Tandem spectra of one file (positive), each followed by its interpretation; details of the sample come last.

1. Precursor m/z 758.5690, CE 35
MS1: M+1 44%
758.5679 / 4% C42H81NO8P+ (precursor)
184.0732 / 100% C5H15NO4P+
124.9997 / 7% C2H6O4P+
104.1068 / 1%
86.0963 / 11% C5H12N+
Assignment: Lipid PC 34:2 (C42H80NO8P, [M+H]+); chains and positions are not fixed. Confidence 0.98. Retention time: 1.6 min.

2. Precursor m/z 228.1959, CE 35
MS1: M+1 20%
205.9872 / 8%
187.9768 / 15%
186.9924 / 4%
176.8078 / 4%
175.1478 / 8% C13H19+ (2 H2O + NH3 lost)
163.9765 / 8%
147.1164 / 4% C11H15+ (C2H11NO2 lost)
145.9660 / 22%
133.1007 / 8% C10H13+ (C3H13NO2 lost)
127.9555 / 16%
123.1165 / 4% C9H15+
121.1013 / 5% C9H13+
119.0852 / 8% C9H11+
111.0800 / 6% C7H11O+
109.1007 / 37% C8H13+
107.0851 / 7% C8H11+
105.0698 / 6% C8H9+
104.9919 / 8%
97.1007 / 15% C7H13+
97.0645 / 6% C6H9O+
95.0851 / 100% C7H11+
93.0695 / 15% C7H9+
91.0536 / 10% C7H7+
85.9450 / 10%
85.0646 / 6% C5H9O+
83.0852 / 28% C6H11+
81.0695 / 59% C6H9+
79.0539 / 11% C6H7+
71.0488 / 5% C4H7O+
69.0696 / 30% C5H9+
67.0539 / 64% C5H7+
60.0442 / 6% C2H6NO+
57.0696 / 13% C4H9+
55.0540 / 59% C4H7+
43.0541 / 11% C3H7+
43.0177 / 15% C2H3O+
Assignment: Ion formula C13H26NO2+; adduct and structure open. Confidence 1.00. Retention time: 1.6 min.

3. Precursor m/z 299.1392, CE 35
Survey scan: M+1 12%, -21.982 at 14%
299.1384 / 100% C17H19N2O3+ (precursor)
271.1432 / 16% C16H19N2O2+ (CO lost)
257.1278 / 6% C15H17N2O2+ (C2H2O lost)
255.1121 / 6% C15H15N2O2+ (C2H4O lost)
254.1150 / 6%
240.1245 / 11% C15H16N2O+•
239.1174 / 17% C15H15N2O+ (C2H4O2 lost)
225.1020 / 28% C14H13N2O+ (C3H6O2 lost)
224.0942 / 6% C14H12N2O+•
221.0762 / 5%
212.1301 / 24% C14H16N2+•
211.1224 / 18% C14H15N2+ (C3H4O3 lost)
198.1148 / 10% C13H14N2+•
197.1066 / 11% C13H13N2+
194.0965 / 8% C14H12N+
186.8951 / 4%
141.1265 / 5%
134.0597 / 8% C8H8NO+
133.1005 / 6% C10H13+
120.0801 / 9% C8H10N+
119.0848 / 5% C9H11+
109.1008 / 8% C8H13+
97.1008 / 12% C7H13+
97.0644 / 5% C6H9O+
95.0851 / 21% C7H11+
93.0696 / 6% C7H9+
91.0540 / 7% C7H7+
83.0852 / 9% C6H11+
81.0695 / 21% C6H9+
71.0852 / 18% C5H11+
69.0698 / 11% C5H9+
67.9481 / 5%
67.0541 / 10% C5H7+
57.0696 / 35% C4H9+
55.0540 / 14% C4H7+
Assignment: Likely formula C17H18N2O3 ([M+H]+, ion C17H19N2O3+). Confidence 0.92. Retention time: 1.6 min.

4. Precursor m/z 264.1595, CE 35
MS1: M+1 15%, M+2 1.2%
264.1591 / 14% C15H22NO3+ (precursor)
177.0907 / 4%
159.0802 / 1%
149.0957 / 100% C10H13O+
128.1066 / 29% C7H14NO+
121.0644 / 26% C8H9O+
114.0909 / 2%
109.0644 / 7% C7H9O+
91.0538 / 2%
88.0753 / 53% C4H10NO+
86.0597 / 1%
70.0648 / 7% C4H8N+
Assignment: Ion formula C15H22NO3+; adduct and structure open. Likely class: Organooxygen compounds. Confidence 1.00. Retention time: 1.6 min.

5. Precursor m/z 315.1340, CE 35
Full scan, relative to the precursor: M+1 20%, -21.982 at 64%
315.1334 / 100% C17H19N2O4+ (precursor)
273.1220 / 30% C15H17N2O3+ (C2H2O lost)
269.1282 / 36% C16H17N2O2+ (CH2O2 lost)
258.3081 / 22%
227.1172 / 53% C14H15N2O+ (C3H4O3 lost)
194.9142 / 20%
160.0754 / 21% C10H10NO+
102.0911 / 24% C5H12NO+
85.0641 / 18% C5H9O+
Assignment: Ion formula C17H19N2O4+; adduct and structure open. Confidence 0.96. Retention time: 1.6 min.
Possible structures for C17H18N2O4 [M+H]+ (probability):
- CC(=O)c1cn(CC(=O)N2CCCC2C(=O)O)c2ccccc12 (in silico), p=6%
- CC(=O)N1C(=O)C2(c3ccccc31)C(C(=O)O)CC1CCCN12, p=4%
- other, p=90%

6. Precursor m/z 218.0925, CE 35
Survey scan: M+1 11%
147.0546 / 1%
145.0755 / 100% C9H9N2+ (C2H3NO2 lost)
118.0647 / 10% C8H8N+
91.0539 / 6% C7H7+
74.0233 / 3%
Assignment: Likely formula C11H11N3O2 ([M+H]+, ion C11H12N3O2+). Confidence 0.84. Retention time: 1.6 min.

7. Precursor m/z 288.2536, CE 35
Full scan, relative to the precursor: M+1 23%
288.2532 / 3% C16H34NO3+ (precursor)
262.2970 / 1%
227.2000 / 6% C14H27O2+ (C2H7NO lost)
123.1162 / 1%
109.1009 / 1% C8H13+
106.0858 / 100% C4H12NO2+
95.0850 / 3% C7H11+
88.0753 / 67% C4H10NO+
83.0854 / 1%
81.0697 / 2% C6H9+
71.0852 / 3% C5H11+
70.0648 / 18% C4H8N+
69.0697 / 1% C5H9+
67.0540 / 1% C5H7+
57.0696 / 9% C4H9+
55.0540 / 2% C4H7+
Assignment: [M+H]+ of Lauryl diethanolamide (C16H33NO3); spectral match. CCCCCCCCCCCC(=O)N(CCO)CCO Chain, branch and double-bond positions are not determined. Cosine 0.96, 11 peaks. Retention time: 1.6 min.

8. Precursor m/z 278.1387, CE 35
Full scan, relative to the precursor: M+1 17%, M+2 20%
278.1380 / 9% C15H20NO4+ (precursor)
249.1507 / 3%
234.1269 / 6%
222.1480 / 1%
186.1270 / 2%
177.0905 / 9% C11H13O2+
170.0806 / 29% C8H12NO3+
161.0961 / 2%
159.0798 / 6% C11H11O+
149.0956 / 89% C10H13O+
144.0564 / 3%
142.0857 / 100% C7H12NO2+
135.0437 / 2%
130.0495 / 1%
121.0643 / 48% C8H9O+
114.0909 / 90% C6H12NO+
112.8553 / 1%
109.0644 / 7% C7H9O+
102.0545 / 10% C4H8NO2+
101.0468 / 5%
100.0389 / 7% C4H6NO2+
95.0853 / 1%
93.0694 / 1%
91.0538 / 4%
84.0804 / 21% C5H10N+
81.0696 / 2%
79.0541 / 1%
74.0597 / 3%
72.0440 / 3%
58.0649 / 1%
56.0492 / 6% C3H6N+
Assignment: Likely formula C15H19NO4 ([M+H]+, ion C15H20NO4+). Likely class: Carboxylic acids and derivatives. Confidence 0.97. Retention time: 1.6 min.

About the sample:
Source: Homo sapiens
MS platform: Thermo Orbitrap Fusion Lumos Tribrid
Material: bone marrow serum
Method: HILIC positive
Clinical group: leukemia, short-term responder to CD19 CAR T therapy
Treatment: CD19 CAR T cell therapy
Time: day 28 after CAR T infusion
Sample: sample source: Bone marrow serum
Data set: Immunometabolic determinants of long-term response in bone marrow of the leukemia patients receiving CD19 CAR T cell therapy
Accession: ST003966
